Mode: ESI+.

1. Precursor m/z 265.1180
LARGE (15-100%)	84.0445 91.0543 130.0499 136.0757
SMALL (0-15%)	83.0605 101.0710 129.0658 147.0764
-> C13H16N2O4, seen as [M+H]+. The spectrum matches Phenylacetylglutamine, NC(=O)CCC(NC(=O)Cc1ccccc1)C(=O)O (MSI level 2). Regioisomers cannot be ruled out by MS2. RT 268 s.
Fragment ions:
  147.0764 C5H11N2O3+ (*NC(CCC(N)=O)C(=O)O)
  136.0757 C8H10NO+ (*NC(=O)Cc1ccccc1)
  130.0499 C5H8NO3+ (*C(CCC(N)=O)C(=O)O)
  129.0658 C5H9N2O2+
  101.0710 C4H9N2O+
  91.0543 C7H7+ benzyl/tropylium
  84.0445 C4H6NO+
  83.0605 C4H7N2+

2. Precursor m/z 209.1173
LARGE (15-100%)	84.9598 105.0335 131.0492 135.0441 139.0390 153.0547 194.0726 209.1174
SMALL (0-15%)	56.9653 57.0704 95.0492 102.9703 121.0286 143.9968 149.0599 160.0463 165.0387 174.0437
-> Ion formula C12H17O3+; adduct and structure open. RT 274 s.
Fragment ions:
  209.1174 C12H17O3+ (precursor)
  153.0547 C8H9O3+
  149.0599 C9H9O2+
  139.0390 C7H7O3+
  135.0441 C8H7O2+
  131.0492 C9H7O+
  121.0286 C7H5O2+
  105.0335 C7H5O+
  95.0492 C6H7O+
  57.0704 C4H9+

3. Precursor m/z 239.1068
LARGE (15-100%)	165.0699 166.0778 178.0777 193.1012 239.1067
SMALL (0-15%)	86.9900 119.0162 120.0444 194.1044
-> C16H15O2+; most likely C16H14O2 as [M+H]+. No structure assigned. RT 275 s.
Fragment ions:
  239.1067 C16H15O2+ (precursor)
  193.1012 C15H13+
  178.0777 C14H10+•
  166.0778 C13H10+•
  165.0699 C13H9+
Structure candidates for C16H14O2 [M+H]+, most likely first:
  Cicloprofen, CC(C(=O)O)c1ccc2c(c1)Cc1ccccc1-2 (0.30)
  something else (0.70)

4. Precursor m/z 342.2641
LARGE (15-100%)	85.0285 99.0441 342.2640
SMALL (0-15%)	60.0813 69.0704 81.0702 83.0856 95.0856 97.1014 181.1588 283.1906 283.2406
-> acylcarnitine; CAR 12:1; C19H35NO4; [M+H]+. RT 275 s.
Fragment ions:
  342.2640 C19H36NO4+ (precursor)
  283.1906 C16H27O4+
  181.1588 C12H21O+
  99.0441 C5H7O2+
  85.0285 C4H5O2+
  60.0813 C3H10N+

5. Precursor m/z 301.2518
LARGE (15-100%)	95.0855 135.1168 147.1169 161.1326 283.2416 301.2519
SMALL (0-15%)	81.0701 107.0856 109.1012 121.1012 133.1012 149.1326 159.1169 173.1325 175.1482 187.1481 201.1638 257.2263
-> Ion formula C21H33O+; adduct and structure open. RT 276 s.
Fragment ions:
  301.2519 C21H33O+ (precursor)
  283.2416 C21H31+
  257.2263 C19H29+
  201.1638 C15H21+
  187.1481 C14H19+
  175.1482 C13H19+
  173.1325 C13H17+
  161.1326 C12H17+
  159.1169 C12H15+
  149.1326 C11H17+
  147.1169 C11H15+
  135.1168 C10H15+
  133.1012 C10H13+
  121.1012 C9H13+
  109.1012 C8H13+
  107.0856 C8H11+
  95.0855 C7H11+
  81.0701 C6H9+

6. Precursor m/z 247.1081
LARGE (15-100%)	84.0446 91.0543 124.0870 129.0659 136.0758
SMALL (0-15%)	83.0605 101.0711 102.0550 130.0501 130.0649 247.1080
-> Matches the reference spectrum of Antineoplaston A10. Formula C13H14N2O3, ion [M+H]+, structure O=C1CCC(NC(=O)Cc2ccccc2)C(=O)N1. RT 277 s.
Fragment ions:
  247.1080 C13H15N2O3+ (precursor)
  136.0758 C8H10NO+ (*NC(=O)Cc1ccccc1)
  129.0659 C5H9N2O2+ (*NC1CCC(=O)NC1=O)
  101.0711 C4H9N2O+
  91.0543 C7H7+ benzyl/tropylium
  84.0446 C4H6NO+
  83.0605 C4H7N2+

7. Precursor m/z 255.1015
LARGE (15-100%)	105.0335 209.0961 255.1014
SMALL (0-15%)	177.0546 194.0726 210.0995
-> Neutral formula C16H14O3 ([M+H]+); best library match Ketoprofen, SMILES CC(C(=O)O)c1cccc(C(=O)c2ccccc2)c1. RT 278 s.
Fragment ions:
  255.1014 C16H15O3+ (precursor)
  209.0961 C15H13O+
  177.0546 C10H9O3+ (*C(=O)c1cccc(C(C)C(=O)O)c1)
  105.0335 C7H5O+ benzoyl

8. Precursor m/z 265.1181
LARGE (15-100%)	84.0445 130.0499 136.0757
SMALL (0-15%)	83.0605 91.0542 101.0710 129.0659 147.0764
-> C13H16N2O4, seen as [M+H]+. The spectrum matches Phenylacetylglutamine, NC(=O)CCC(NC(=O)Cc1ccccc1)C(=O)O (MSI level 2). RT 279 s.
Fragment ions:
  147.0764 C5H11N2O3+ (*NC(CCC(N)=O)C(=O)O)
  136.0757 C8H10NO+ (*NC(=O)Cc1ccccc1)
  130.0499 C5H8NO3+ (*C(CCC(N)=O)C(=O)O)
  129.0659 C5H9N2O2+
  101.0710 C4H9N2O+
  91.0542 C7H7+ benzyl/tropylium
  84.0445 C4H6NO+
  83.0605 C4H7N2+

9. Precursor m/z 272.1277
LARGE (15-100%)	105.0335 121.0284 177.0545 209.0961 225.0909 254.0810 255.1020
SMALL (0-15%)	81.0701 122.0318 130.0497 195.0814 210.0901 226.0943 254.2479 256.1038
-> Ion formula C16H18NO3+; adduct and structure open. Another ion of the same compound would help confirm this. RT 279 s.
Fragment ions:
  255.1020 C16H15O3+
  225.0909 C15H13O2+
  209.0961 C15H13O+
  195.0814 C14H11O+
  177.0545 C10H9O3+
  121.0284 C7H5O2+
  105.0335 C7H5O+
  81.0701 C6H9+

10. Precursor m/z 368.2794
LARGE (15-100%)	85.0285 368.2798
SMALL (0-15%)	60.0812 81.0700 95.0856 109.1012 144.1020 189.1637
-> acylcarnitine; CAR 14:2; C21H37NO4; [M+H]+. Double-bond position and branching are not determined. RT 280 s.
Fragment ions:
  368.2798 C21H38NO4+ (precursor)
  189.1637 C14H21+
  85.0285 C4H5O2+
  81.0700 C6H9+
  60.0812 C3H10N+

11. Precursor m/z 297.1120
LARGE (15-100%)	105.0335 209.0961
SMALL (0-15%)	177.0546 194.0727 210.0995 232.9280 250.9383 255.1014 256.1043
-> C18H17O4+; most likely C18H16O4 as [M+H]+. No structure assigned. RT 281 s.
Fragment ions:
  255.1014 C16H15O3+
  209.0961 C15H13O+
  105.0335 C7H5O+
Structure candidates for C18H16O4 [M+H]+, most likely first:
  CC(=O)OC(=O)C(C)c1cccc(C(=O)c2ccccc2)c1 (in silico) (0.17)
  4-(3-benzoylphenyl)-3-oxopentanoic acid, CC(C(=O)CC(=O)O)c1cccc(C(=O)c2ccccc2)c1 (0.03)
  something else (0.80)

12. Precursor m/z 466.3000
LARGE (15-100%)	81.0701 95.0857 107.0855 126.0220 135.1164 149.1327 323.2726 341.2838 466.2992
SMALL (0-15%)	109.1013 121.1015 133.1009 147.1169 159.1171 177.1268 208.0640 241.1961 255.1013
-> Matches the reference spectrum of Taurolithocholic acid. Formula C26H45NO5S, ion [M+H-H2O]+, structure CC(CCC(=O)NCCS(=O)(=O)O)C1CCC2C3CCC4CC(O)CCC4(C)C3CCC12C. RT 283 s.
Fragment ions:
  466.2992 C26H44NO4S+ (precursor)
  341.2838 C24H37O+
  323.2726 C24H35+
  241.1961 C18H25+
  208.0640 C7H14NO4S+ (*C(C)CCC(=O)NCCS(=O)(=O)O)
  177.1268 C12H17O+
  159.1171 C12H15+
  149.1327 C11H17+
  147.1169 C11H15+
  135.1164 C10H15+
  133.1009 C10H13+
  126.0220 C2H8NO3S+
  121.1015 C9H13+
  109.1013 C8H13+
  107.0855 C8H11+
  95.0857 C7H11+
  81.0701 C6H9+

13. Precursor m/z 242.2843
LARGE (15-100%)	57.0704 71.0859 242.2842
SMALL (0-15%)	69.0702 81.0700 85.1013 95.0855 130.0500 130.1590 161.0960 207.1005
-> Ion formula C16H36N+; adduct and structure open. RT 284 s.
Fragment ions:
  242.2842 C16H36N+ (precursor)
  130.1590 C8H20N+
  85.1013 C6H13+
  71.0859 C5H11+
  57.0704 C4H9+

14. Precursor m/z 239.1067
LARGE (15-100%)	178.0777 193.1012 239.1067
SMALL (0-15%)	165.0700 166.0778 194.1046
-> C16H15O2+; most likely C16H14O2 as [M+H]+. No structure assigned. RT 285 s.
Fragment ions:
  239.1067 C16H15O2+ (precursor)
  193.1012 C15H13+
  178.0777 C14H10+•
  166.0778 C13H10+•
  165.0700 C13H9+
Structure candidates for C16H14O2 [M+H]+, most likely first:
  Cicloprofen, CC(C(=O)O)c1ccc2c(c1)Cc1ccccc1-2 (0.30)
  something else (0.70)

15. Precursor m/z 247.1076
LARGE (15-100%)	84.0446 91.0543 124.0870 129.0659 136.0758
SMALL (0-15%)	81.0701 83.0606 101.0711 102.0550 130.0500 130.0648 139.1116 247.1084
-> Formula C13H14N2O3, ion [M+H]+. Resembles Antineoplaston A10 (N(C(=O)Cc1ccccc1)C1CCC(=O)NC1=O) but not peak for peak; possibly an isomer. RT 287 s.
Fragment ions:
  247.1084 C13H15N2O3+ (precursor)
  136.0758 C8H10NO+
  129.0659 C5H9N2O2+
  101.0711 C4H9N2O+
  91.0543 C7H7+
  84.0446 C4H6NO+
  83.0606 C4H7N2+

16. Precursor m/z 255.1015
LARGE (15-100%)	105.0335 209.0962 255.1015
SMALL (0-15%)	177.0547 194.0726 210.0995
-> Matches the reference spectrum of Ketoprofen. Formula C16H14O3, ion [M+H]+, structure CC(C(=O)O)c1cccc(C(=O)c2ccccc2)c1. RT 288 s.
Fragment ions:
  255.1015 C16H15O3+ (precursor)
  209.0962 C15H13O+
  177.0547 C10H9O3+ (*C(=O)c1cccc(C(C)C(=O)O)c1)
  105.0335 C7H5O+ benzoyl

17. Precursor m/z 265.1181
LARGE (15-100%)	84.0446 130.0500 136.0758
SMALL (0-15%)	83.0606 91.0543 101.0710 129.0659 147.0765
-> Level 2: Phenylacetylglutamine | C13H16N2O4 | [M+H]+ | NC(=O)CCC(NC(=O)Cc1ccccc1)C(=O)O. RT 289 s.
Fragment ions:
  147.0765 C5H11N2O3+ (*NC(CCC(N)=O)C(=O)O)
  136.0758 C8H10NO+ (*NC(=O)Cc1ccccc1)
  130.0500 C5H8NO3+ (*C(CCC(N)=O)C(=O)O)
  129.0659 C5H9N2O2+
  101.0710 C4H9N2O+
  91.0543 C7H7+ benzyl/tropylium
  84.0446 C4H6NO+
  83.0606 C4H7N2+

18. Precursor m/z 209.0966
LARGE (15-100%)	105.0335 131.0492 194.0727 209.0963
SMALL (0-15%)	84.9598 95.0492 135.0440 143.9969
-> Ion formula C15H13O+; adduct and structure open. Possibly formed in the source. RT 294 s.
Fragment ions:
  209.0963 C15H13O+ (precursor)
  194.0727 C14H10O+•
  131.0492 C9H7O+
  105.0335 C7H5O+
  95.0492 C6H7O+

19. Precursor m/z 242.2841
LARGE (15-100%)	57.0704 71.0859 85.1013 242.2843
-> Ion formula C16H36N+; adduct and structure open. Likely class: Organonitrogen compounds. RT 295 s.
Fragment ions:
  242.2843 C16H36N+ (precursor)
  85.1013 C6H13+
  71.0859 C5H11+
  57.0704 C4H9+

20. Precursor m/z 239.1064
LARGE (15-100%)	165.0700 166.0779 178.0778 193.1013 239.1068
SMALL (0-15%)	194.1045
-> C16H15O2+; most likely C16H14O2 as [M+H]+. No structure assigned. RT 295 s.
Fragment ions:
  239.1068 C16H15O2+ (precursor)
  193.1013 C15H13+
  178.0778 C14H10+•
  166.0779 C13H10+•
  165.0700 C13H9+
Structure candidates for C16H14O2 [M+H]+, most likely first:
  Cicloprofen, CC(C(=O)O)c1ccc2c(c1)Cc1ccccc1-2 (0.30)
  something else (0.70)

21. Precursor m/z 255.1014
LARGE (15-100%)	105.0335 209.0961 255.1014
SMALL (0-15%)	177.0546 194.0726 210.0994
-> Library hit: Ketoprofen; C16H14O3; [M+H]+; CC(C(=O)O)c1cccc(C(=O)c2ccccc2)c1. RT 299 s.
Fragment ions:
  255.1014 C16H15O3+ (precursor)
  209.0961 C15H13O+
  177.0546 C10H9O3+ (*C(=O)c1cccc(C(C)C(=O)O)c1)
  105.0335 C7H5O+ benzoyl

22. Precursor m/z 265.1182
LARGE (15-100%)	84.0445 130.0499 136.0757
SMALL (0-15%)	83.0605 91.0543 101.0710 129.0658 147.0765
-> C13H16N2O4, seen as [M+H]+. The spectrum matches Phenylacetylglutamine, NC(=O)CCC(NC(=O)Cc1ccccc1)C(=O)O (MSI level 2). RT 300 s.
Fragment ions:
  147.0765 C5H11N2O3+ (*NC(CCC(N)=O)C(=O)O)
  136.0757 C8H10NO+ (*NC(=O)Cc1ccccc1)
  130.0499 C5H8NO3+ (*C(CCC(N)=O)C(=O)O)
  129.0658 C5H9N2O2+
  101.0710 C4H9N2O+
  91.0543 C7H7+ benzyl/tropylium
  84.0445 C4H6NO+
  83.0605 C4H7N2+

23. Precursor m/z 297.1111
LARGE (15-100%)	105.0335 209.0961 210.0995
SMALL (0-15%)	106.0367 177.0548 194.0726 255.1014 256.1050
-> C18H17O4+; most likely C18H16O4 as [M+H]+. No structure assigned. RT 302 s.
Fragment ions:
  255.1014 C16H15O3+
  209.0961 C15H13O+
  105.0335 C7H5O+
Structure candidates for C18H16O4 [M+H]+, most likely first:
  CC(=O)OC(=O)C(C)c1cccc(C(=O)c2ccccc2)c1 (in silico) (0.17)
  4-(3-benzoylphenyl)-3-oxopentanoic acid, CC(C(=O)CC(=O)O)c1cccc(C(=O)c2ccccc2)c1 (0.03)
  something else (0.80)

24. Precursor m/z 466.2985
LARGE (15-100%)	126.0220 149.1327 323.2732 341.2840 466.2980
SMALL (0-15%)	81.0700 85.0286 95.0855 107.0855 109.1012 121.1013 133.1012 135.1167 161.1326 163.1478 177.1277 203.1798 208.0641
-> [M+H-H2O]+, C26H45NO5S, CC(CCC(=O)NCCS(=O)(=O)O)C1CCC2C3CCC4CC(O)CCC4(C)C3CCC12C, Taurolithocholic acid [level 2]. RT 304 s.
Fragment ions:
  466.2980 C26H44NO4S+ (precursor)
  341.2840 C24H37O+
  323.2732 C24H35+
  208.0641 C7H14NO4S+ (*C(C)CCC(=O)NCCS(=O)(=O)O)
  203.1798 C15H23+
  177.1277 C12H17O+
  163.1478 C12H19+
  161.1326 C12H17+
  149.1327 C11H17+
  135.1167 C10H15+
  133.1012 C10H13+
  126.0220 C2H8NO3S+
  121.1013 C9H13+
  109.1012 C8H13+
  107.0855 C8H11+
  95.0855 C7H11+
  81.0700 C6H9+

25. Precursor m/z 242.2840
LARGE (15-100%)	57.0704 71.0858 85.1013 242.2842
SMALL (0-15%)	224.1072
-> Ion formula C16H36N+; adduct and structure open. RT 306 s.
Fragment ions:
  242.2842 C16H36N+ (precursor)
  85.1013 C6H13+
  71.0858 C5H11+
  57.0704 C4H9+

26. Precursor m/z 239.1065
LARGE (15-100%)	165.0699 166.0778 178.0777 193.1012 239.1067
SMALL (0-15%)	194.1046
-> C16H15O2+; most likely C16H14O2 as [M+H]+. No structure assigned. RT 306 s.
Fragment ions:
  239.1067 C16H15O2+ (precursor)
  193.1012 C15H13+
  178.0777 C14H10+•
  166.0778 C13H10+•
  165.0699 C13H9+
Structure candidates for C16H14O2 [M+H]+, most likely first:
  Cicloprofen, CC(C(=O)O)c1ccc2c(c1)Cc1ccccc1-2 (0.30)
  something else (0.70)

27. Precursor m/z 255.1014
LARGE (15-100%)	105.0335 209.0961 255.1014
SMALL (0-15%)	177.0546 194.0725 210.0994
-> Neutral formula C16H14O3 ([M+H]+); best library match Ketoprofen, SMILES c1ccccc1C(=O)c1cccc(C(C)C(=O)O)c1. Regioisomers cannot be ruled out by MS2. RT 309 s.
Fragment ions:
  255.1014 C16H15O3+ (precursor)
  209.0961 C15H13O+
  177.0546 C10H9O3+ (*C(=O)c1cccc(C(C)C(=O)O)c1)
  105.0335 C7H5O+ benzoyl

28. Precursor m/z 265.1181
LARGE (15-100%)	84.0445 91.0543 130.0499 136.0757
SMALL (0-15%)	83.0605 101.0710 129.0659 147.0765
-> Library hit: Phenylacetylglutamine; C13H16N2O4; [M+H]+; NC(=O)CCC(NC(=O)Cc1ccccc1)C(=O)O. RT 311 s.
Fragment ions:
  147.0765 C5H11N2O3+ (*NC(CCC(N)=O)C(=O)O)
  136.0757 C8H10NO+ (*NC(=O)Cc1ccccc1)
  130.0499 C5H8NO3+ (*C(CCC(N)=O)C(=O)O)
  129.0659 C5H9N2O2+
  101.0710 C4H9N2O+
  91.0543 C7H7+ benzyl/tropylium
  84.0445 C4H6NO+
  83.0605 C4H7N2+

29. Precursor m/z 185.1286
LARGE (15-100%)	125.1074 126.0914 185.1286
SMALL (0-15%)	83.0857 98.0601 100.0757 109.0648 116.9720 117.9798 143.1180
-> Best ion formula, uncertain: C9H17N2O2+. RT 313 s.
Fragment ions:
  185.1286 C9H17N2O2+ (precursor)
  143.1180 C7H15N2O+
  126.0914 C7H12NO+
  125.1074 C7H13N2+
  109.0648 C7H9O+
  100.0757 C5H10NO+
  98.0601 C5H8NO+
  83.0857 C6H11+

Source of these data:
Organism: Homo sapiens
Acquired on: Q Exactive
Run details: extract: methanol; method: C18 positive ESI, Q Exactive; clinical group: healthy; material: urine
Data set: Amerindians UrbanizationGradient
Tags: feces, urine, skin, urban
